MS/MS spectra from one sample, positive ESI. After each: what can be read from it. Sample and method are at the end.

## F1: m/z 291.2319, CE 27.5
strong (>30%): 291.2317 [C19H31O2+ precursor] 135.1171 [C10H15+] 121.1015 [C9H13+] 107.0861 [C8H11+] 95.0860 [C7H11+] 93.0705 [C7H9+] 91.0549 [C7H7+] 81.0706 [C6H9+] 79.0550 [C6H7+] 67.0551 [C5H7+]
-> The ion is C19H31O2+. Likely class: Fatty Acyls.

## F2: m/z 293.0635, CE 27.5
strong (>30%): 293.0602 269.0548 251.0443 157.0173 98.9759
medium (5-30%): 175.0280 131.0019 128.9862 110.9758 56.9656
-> No annotation.

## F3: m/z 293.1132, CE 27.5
strong (>30%): 147.0442 [C9H7O2+] 133.0650 [C9H9O+]
medium (5-30%): 161.0600 [C10H9O2+] 147.0761 [C5H11N2O3+] 130.0500 [C5H8NO3+] 129.0661 [C5H9N2O2+] 119.0495 [C8H7O+] 105.0704 [C8H9+] 91.0549 [C7H7+] 83.0611 [C4H7N2+]
-> Ion C14H17N2O5+, likely [M+H]+ of C14H16N2O5; structure open.
Chance of each structure for C14H16N2O5 [M+H]+: NC(=O)CCC(NC(=O)C=Cc1ccc(O)cc1)C(=O)O (in silico): 12% | something else: 88%

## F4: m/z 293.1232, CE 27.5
strong (>30%): 85.0291 [C4H5O2+] 71.0500 [C4H7O+]
medium (5-30%): 171.0656 [C8H11O4+] 153.0545 [C8H9O3+] 147.0654 [C6H11O4+] 129.0550 [C6H9O3+] 111.0446 [C6H7O2+] 83.0499 [C5H7O+] 69.0343 [C4H5O+] 57.0344 [C3H5O+]
-> The ion is C12H21O8+.

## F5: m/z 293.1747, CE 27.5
strong (>30%): 293.1747 [C17H25O4+ precursor] 265.1799 [C16H25O3+] 139.0390 [C7H7O3+] 111.0081 [C5H3O3+]
medium (5-30%): 95.0861 [C7H11+] 83.0862 [C6H11+] 81.0706 [C6H9+] 69.0707 [C5H9+] 68.9979 [C3HO2+] 55.0551 [C4H7+]
-> The ion is C17H25O4+.

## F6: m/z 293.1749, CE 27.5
strong (>30%): 131.0858 [C10H11+] 121.1015 [C9H13+] 117.0703 [C9H9+] 107.0860 [C8H11+] 105.0704 [C8H9+] 93.0705 [C7H9+] 91.0549 [C7H7+] 79.0550 [C6H7+] 67.0551 [C5H7+]
medium (5-30%): 81.0706 [C6H9+]
-> The ion is C17H25O4+.

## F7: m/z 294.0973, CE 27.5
strong (>30%): 147.0442 [C9H7O2+]
medium (5-30%): 119.0495 [C8H7O+] 91.0549 [C7H7+]
weak (<5%): 150.0776 130.0502
-> The ion is C14H16NO6+. Likely class: Cinnamic acids and derivatives.

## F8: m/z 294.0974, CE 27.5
strong (>30%): 147.0442 [C9H7O2+]
medium (5-30%): 119.0496 [C8H7O+] 91.0549 [C7H7+]
weak (<5%): 130.0500
-> The ion is C14H16NO6+. Likely class: Cinnamic acids and derivatives.

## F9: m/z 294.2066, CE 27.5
strong (>30%): 137.0599 [C8H9O2+]
medium (5-30%): 122.0366
weak (<5%): 158.1541 141.1277 94.0421 71.0864 69.9679 57.0707
-> The ion is C17H28NO3+. Likely class: Phenols.

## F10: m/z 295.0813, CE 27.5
strong (>30%): 193.0497 [C10H9O4+] 163.0391 [C9H7O3+]
medium (5-30%): 295.0818 [C14H15O7+ precursor] 189.0545 [C11H9O3+] 175.0392 [C10H7O3+] 161.0599 [C10H9O2+] 147.0440 [C9H7O2+] 135.0442 [C8H7O2+] 103.0395 [C4H7O3+]
weak (<5%): 217.0494 [C12H9O4+]
-> The ion is C14H15O7+.
Chance of each structure for C14H16O8 [M+H-H2O]+: O=CC(O)C(O)C(O)C(O)C(=O)C=Cc1ccc(O)c(O)c1 (in silico): 12% | something else: 88%

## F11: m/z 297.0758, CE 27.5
strong (>30%): 279.0654 [C17H11O4+] 253.0861 [C16H13O3+] 235.0755 [C16H11O2+] 207.0807 [C15H11O+]
medium (5-30%): 233.0598 [C16H9O2+] 205.0652 [C15H9O+] 189.0700 [C15H9+] 183.0807 [C13H11O+] 179.0858 [C14H11+] 160.0522 [C10H8O2+•]
-> Level 3: related to the [M+H]+ ion of 4-(3,4-dihydroxyphenyl)-6,7-dihydroxynaphthalene-2-carboxylic acid, O=C(O)c1cc(-c2ccc(O)c(O)c2)c2cc(O)c(O)cc2c1, with -O (-15.9949 Da). That gives C17H12O5 ([M+H]+). Treat the relationship as a lead only.

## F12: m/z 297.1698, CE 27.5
strong (>30%): 279.1593 [C16H23O4+] 251.1644 [C15H23O3+]
medium (5-30%): 139.0392 [C7H7O3+] 111.0081 [C5H3O3+] 93.0705 [C7H9+] 83.0862 [C6H11+] 81.0706 [C6H9+] 69.0707 [C5H9+] 68.9979 [C3HO2+] 55.0551 [C4H7+]
-> Ion C16H25O5+, likely [M+H]+ of C16H24O5; structure open.
Chance of each structure for C16H24O5 [M+H]+: O=C(O)CCCCCCCCCCc1cc(O)cc(=O)o1 (in silico): 13% | something else: 87%

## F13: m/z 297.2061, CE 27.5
strong (>30%): 279.1956 [C17H27O3+] 111.0081 [C5H3O3+]
medium (5-30%): 297.2061 [C17H29O4+ precursor] 223.1328 [C13H19O3+] 139.0391 [C7H7O3+] 127.0392 [C6H7O3+] 83.0863 [C6H11+] 69.0707 [C5H9+] 68.9980 [C3HO2+] 55.0551 [C4H7+]
-> Ion C17H29O4+, likely [M+H]+ of C17H28O4; structure open.

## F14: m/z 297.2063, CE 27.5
strong (>30%): 279.1958 [C17H27O3+]
medium (5-30%): 209.1180 [C12H17O3+] 139.0391 [C7H7O3+] 127.0394 [C6H7O3+] 111.0082 [C5H3O3+] 93.0706 [C7H9+] 81.0706 [C6H9+] 69.0707 [C5H9+] 68.9980 [C3HO2+] 55.0552 [C4H7+]
-> Ion C17H29O4+, likely [M+H]+ of C17H28O4; structure open.

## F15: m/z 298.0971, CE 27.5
strong (>30%): 136.0620 [C5H6N5+ protonated adenine]
weak (<5%): 298.0981 [C11H16N5O3S+ precursor] 163.0425 [C6H11O3S+ from *C1OC(CSC)C(O)C1O] 145.0318 [C6H9O2S+] 97.0291 [C5H5O2+] 75.0272 [C3H7S+] 61.0116 [C2H5S+]
-> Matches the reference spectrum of 5'-methylthioadenosine. Formula C11H15N5O3S, ion [M+H]+, structure CSCC1OC(n2cnc3c(N)ncnc32)C(O)C1O. Belongs to Nucleosides, nucleotides, and analogues / 5-deoxyribonucleosides.

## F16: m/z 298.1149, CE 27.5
strong (>30%): 136.0620 [C5H6N5+]
medium (5-30%): 298.1152 [C11H16N5O5+ precursor] 166.0726 [C6H8N5O+] 101.0603 [C5H9O2+]
weak (<5%): 266.0889 163.0391 152.0709 119.0709 85.0291 56.9658
-> The ion is C11H16N5O5+. Likely class: Purine nucleosides.

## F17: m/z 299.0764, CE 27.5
strong (>30%): 137.0236 [C7H5O3+]
medium (5-30%): 155.0341 [C7H7O4+] 111.0445 [C6H7O2+] 81.0343 [C5H5O+]
weak (<5%): 281.0654 127.0394 [C6H7O3+] 109.0288 [C6H5O2+] 85.0292 [C4H5O2+] 81.0706 69.0344
-> The ion is C13H15O8+.

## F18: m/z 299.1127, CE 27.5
strong (>30%): 221.0810 [C12H13O4+] 199.0750 [C13H11O2+] 177.0550 [C10H9O3+] 173.0599 [C11H9O2+] 161.0600 [C10H9O2+] 159.0444 [C10H7O2+] 137.0233 [C7H5O3+] 133.0651 [C9H9O+] 123.0443 [C7H7O2+] 107.0497 [C7H7O+]
-> Ion C14H19O7+, likely [M+H]+ of C14H18O7; structure open.

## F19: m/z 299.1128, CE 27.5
strong (>30%): 177.0549 [C10H9O3+] 161.0598 [C10H9O2+] 133.0650 [C9H9O+] 123.0444 [C7H7O2+] 107.0497 [C7H7O+]
medium (5-30%): 197.0600 [C13H9O2+] 173.0598 [C11H9O2+] 157.0650 [C11H9O+] 147.0441 [C9H7O2+] 145.0645 [C10H9O+]
-> Ion C14H19O7+, likely [M+H]+ of C14H18O7; structure open.

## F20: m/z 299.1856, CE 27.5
strong (>30%): 281.1752 [C16H25O4+] 171.1169 [C13H15+] 147.1172 [C11H15+] 105.0705 [C8H9+] 95.0861 [C7H11+] 93.0705 [C7H9+] 91.0549 [C7H7+] 81.0706 [C6H9+] 79.0550 [C6H7+] 67.0551 [C5H7+]
-> The ion is C16H27O5+.

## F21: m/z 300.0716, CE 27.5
strong (>30%): 163.0392 [C9H7O3+]
medium (5-30%): 145.0285 [C9H5O2+] 135.0443 [C8H7O2+] 117.0338 [C8H5O+]
weak (<5%): 286.0475 138.0910 124.0399 120.0813 107.0495 89.0393 [C7H5+]
-> Best ion formula, uncertain: C12H14NO8+. Likely class: Cinnamic acids and derivatives.

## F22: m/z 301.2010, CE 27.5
strong (>30%): 301.2007 [C16H29O5+ precursor] 286.0472 245.1750 [C13H25O4+] 163.1484 [C12H19+] 107.0860 [C8H11+] 95.0861 [C7H11+] 83.0863 [C6H11+] 81.0706 [C6H9+] 69.0707 [C5H9+] 55.0552 [C4H7+]
-> The ion is C16H29O5+.

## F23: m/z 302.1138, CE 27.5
strong (>30%): 156.0770 [C6H10N3O2+] 147.0442 [C9H7O2+] 119.0495 [C8H7O+] 110.0717 [C5H8N3+]
medium (5-30%): 302.1140 [C15H16N3O4+ precursor] 257.0334 239.0229 140.0707 [C7H10NO2+] 91.0549 [C7H7+] 56.9657
-> Ion C15H16N3O4+, likely [M+H]+ of C15H15N3O4; structure open.
Chance of each structure for C15H15N3O4 [M+H]+: O=C(C=Cc1ccc(O)cc1)NC(Cc1cnc[nH]1)C(=O)O (in silico): 13% | something else: 87%

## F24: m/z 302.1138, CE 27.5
strong (>30%): 156.0770 [C6H10N3O2+] 147.0442 [C9H7O2+] 110.0717 [C5H8N3+]
medium (5-30%): 302.1147 [C15H16N3O4+ precursor] 257.0324 239.0226 119.0495 [C8H7O+] 91.0549 [C7H7+] 56.9657
weak (<5%): 140.0344 [C6H6NO3+]
-> Ion C15H16N3O4+, likely [M+H]+ of C15H15N3O4; structure open.
Chance of each structure for C15H15N3O4 [M+H]+: O=C(C=Cc1ccc(O)cc1)NC(Cc1cnc[nH]1)C(=O)O (in silico): 13% | something else: 87%

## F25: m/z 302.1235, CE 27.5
strong (>30%): 206.0811 [C11H12NO3+] 182.0814 [C9H12NO3+] 140.0707 [C7H10NO2+] 97.0289 [C5H5O2+] 85.0291 [C4H5O2+]
medium (5-30%): 178.0859 [C10H12NO2+] 164.0708 [C9H10NO2+] 152.0710 [C8H10NO2+] 136.0756 [C8H10NO+] 127.0392 [C6H7O3+]
-> Ion C13H20NO7+, likely [M+H]+ of C13H19NO7; structure open.
Chance of each structure for C13H19NO7 [M+H]+: CCC1=C(C)C(=O)N(C2OC(CO)C(O)C(O)C2O)C1=O: 35% | something else: 65%

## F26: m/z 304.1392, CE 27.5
strong (>30%): 184.0971 [C9H14NO3+] 142.0864 [C7H12NO2+] 97.0289 [C5H5O2+] 85.0291 [C4H5O2+] 69.0707 [C5H9+]
medium (5-30%): 208.0971 [C11H14NO3+] 114.0917 [C6H12NO+] 109.0288 [C6H5O2+] 71.0863 [C5H11+] 69.0343 [C4H5O+]
-> The ion is C13H22NO7+.

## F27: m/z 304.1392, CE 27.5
strong (>30%): 184.0971 [C9H14NO3+] 142.0864 [C7H12NO2+] 97.0290 [C5H5O2+] 85.0291 [C4H5O2+] 69.0707 [C5H9+]
medium (5-30%): 208.0970 [C11H14NO3+] 127.0393 [C6H7O3+] 114.0917 [C6H12NO+] 109.0288 [C6H5O2+] 71.0864 [C5H11+]
-> The ion is C13H22NO7+.

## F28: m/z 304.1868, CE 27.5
strong (>30%): 120.0659 [C4H10NO3+] 86.0971 [C5H12N+]
medium (5-30%): 286.1765 [C13H24N3O4+] 191.1027 [C7H15N2O4+] 185.1286 [C9H17N2O2+] 173.0922 [C7H13N2O3+] 157.1337 [C8H17N2O+] 147.0442 [C9H7O2+] 130.0501 [C5H8NO3+] 60.0453 [C2H6NO+]
-> Ion C13H26N3O5+, likely [M+H]+ of C13H25N3O5; structure open. Likely class: Polypeptides.

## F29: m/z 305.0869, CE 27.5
strong (>30%): 147.0442 [C9H7O2+] 143.0341 [C6H7O4+]
medium (5-30%): 247.0448 [C9H11O8+] 185.0212 163.0391 [C9H7O3+] 151.0392 [C8H7O3+] 127.0393 [C6H7O3+] 119.0495 [C8H7O+] 91.0549 [C7H7+] 85.0291 [C4H5O2+]
-> Ion C12H17O9+, likely [M+H]+ of C12H16O9; structure open.
Chance of each structure for C12H16O9 [M+H]+: O=c1cc(CO)occ1OC1OC(CO)C(O)C(O)C1O: 7% | Cc1occ(O)c(=O)c1OC1OC(CO)C(O)C(O)C1O: 7% | something else: 86%

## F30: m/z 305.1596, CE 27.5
strong (>30%): 151.0392 [C8H7O3+] 147.0443 [C9H7O2+] 143.1068 [C8H15O2+] 127.0393 [C6H7O3+] 119.0495 [C8H7O+]
medium (5-30%): 179.0343 139.0392 [C7H7O3+] 125.0964 [C8H13O+] 107.0861 [C8H11+] 91.0549 [C7H7+]
-> The ion is C14H25O7+.

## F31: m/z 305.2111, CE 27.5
strong (>30%): 305.2113 [C19H29O3+ precursor]
medium (5-30%): 273.1850 [C18H25O2+] 119.0858 [C9H11+] 105.0703 [C8H9+] 93.0705 [C7H9+] 91.0549 [C7H7+] 81.0706 [C6H9+] 79.0550 [C6H7+] 67.0551 [C5H7+] 55.0552 [C4H7+]
-> The ion is C19H29O3+.

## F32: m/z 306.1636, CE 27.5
strong (>30%): 201.1058 [C9H17N2OS+] 116.0532 [C5H10NS+] 106.0656 [C7H8N+] 57.0708 [C4H9+ from *C(C)(C)C]
medium (5-30%): 306.1634 [C16H24N3OS+ precursor] 145.0430 [C5H9N2OS+] 137.0600 86.0607 [C4H8NO+] 59.9911 [CH2NS+]
weak (<5%): 250.1008 [C12H16N3OS+ from *N=C1SCN(c2ccccc2)C(=O)N1C(C)C]
-> C16H23N3OS, seen as [M+H]+. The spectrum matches buprofezin, CC(C)N1C(=O)N(c2ccccc2)CSC1=NC(C)(C)C (MSI level 2).

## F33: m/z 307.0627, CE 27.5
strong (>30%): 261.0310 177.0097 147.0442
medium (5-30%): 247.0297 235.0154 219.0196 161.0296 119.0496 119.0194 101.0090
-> Unknown.

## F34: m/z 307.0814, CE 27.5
strong (>30%): 139.0391 [C7H7O3+]
medium (5-30%): 181.0498 [C9H9O4+ from *C1Oc2cc(O)cc(O)c2CC1O] 163.0392 [C9H7O3+]
weak (<5%): 195.0653 [C10H11O4+] 177.0549 [C10H9O3+] 159.0442 [C10H7O2+] 151.0395 [C8H7O3+] 146.0602 135.0443 [C8H7O2+] 107.0499
-> [M+H]+ of Epigallocatechin (C15H14O7); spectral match. Oc1cc(O)c2c(c1)OC(c1cc(O)c(O)c(O)c1)C(O)C2. (Phenylpropanoids and polyketides / Flavonoids).

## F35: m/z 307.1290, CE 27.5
strong (>30%): 307.1288 [C15H19N2O5+ precursor]
medium (5-30%): 289.1183 [C15H17N2O4+] 265.1186 [C13H17N2O4+] 247.1085 [C13H15N2O3+] 202.0865 [C12H12NO2+] 178.0865 [C10H12NO2+] 139.0391 [C7H7O3+]
weak (<5%): 244.0970 [C14H14NO3+] 229.0981 [C13H13N2O2+] 219.1131 [C12H15N2O2+]
-> The ion is C15H19N2O5+.

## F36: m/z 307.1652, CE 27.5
strong (>30%): 164.0708 [C9H10NO2+] 138.0915 [C8H12NO+] 136.0759 [C8H10NO+]
medium (5-30%): 182.0816 [C9H12NO3+] 170.0813 [C8H12NO3+] 152.0708 [C8H10NO2+] 126.0916 [C7H12NO+] 124.0761 [C7H10NO+]
weak (<5%): 307.1637 [C16H23N2O4+ precursor] 140.0706 [C7H10NO2+]
-> Best ion formula, uncertain: C16H23N2O4+.

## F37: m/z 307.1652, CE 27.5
strong (>30%): 164.0707 [C9H10NO2+] 138.0914 [C8H12NO+] 136.0758 [C8H10NO+]
medium (5-30%): 182.0814 [C9H12NO3+] 152.0708 [C8H10NO2+] 126.0916 [C7H12NO+] 124.0759 [C7H10NO+]
weak (<5%): 289.1548 [C16H21N2O3+] 170.0817 140.0708
-> The ion is C16H23N2O4+.

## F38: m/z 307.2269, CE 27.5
strong (>30%): 307.2270 [C19H31O3+ precursor] 121.1017 [C9H13+] 95.0861 [C7H11+] 93.0706 [C7H9+] 81.0706 [C6H9+] 79.0550 [C6H7+] 67.0551 [C5H7+] 57.0344 [C3H5O+]
medium (5-30%): 109.1016 [C8H13+] 91.0548 [C7H7+]
-> The ion is C19H31O3+.

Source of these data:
Species named by the depositors: Nephrolepis auriculata
MS platform: Q Exactive
Title: Reference metabolome of Nephrolepis auriculata, several tissues, redundant spectra removed
